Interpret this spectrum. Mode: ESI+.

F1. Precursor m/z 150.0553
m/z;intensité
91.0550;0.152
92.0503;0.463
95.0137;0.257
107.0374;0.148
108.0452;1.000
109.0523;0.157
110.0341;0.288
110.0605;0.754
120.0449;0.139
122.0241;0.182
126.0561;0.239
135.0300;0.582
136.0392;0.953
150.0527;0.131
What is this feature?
Composition C8H8NO2+; not identified further. Confidence 1.00. Observed at 0.6 min.
Peak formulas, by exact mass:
- m/z 91.0550 C7H7+
- m/z 92.0503 C6H6N+
- m/z 95.0137 C5H3O2+
- m/z 108.0452 C6H6NO+
- m/z 120.0449 C7H6NO+
- m/z 122.0241 C6H4NO2+
- m/z 136.0392 C7H6NO2+
- m/z 150.0527 precursor

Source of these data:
Organism: Mus musculus
MS platform: maXis
Preparation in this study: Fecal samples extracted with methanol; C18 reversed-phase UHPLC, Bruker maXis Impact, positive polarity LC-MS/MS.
Sample: material: feces; method: C18 RP-UHPLC, positive mode, maXis Impact; extract: methanol
Title: SEED Mouse Fecal
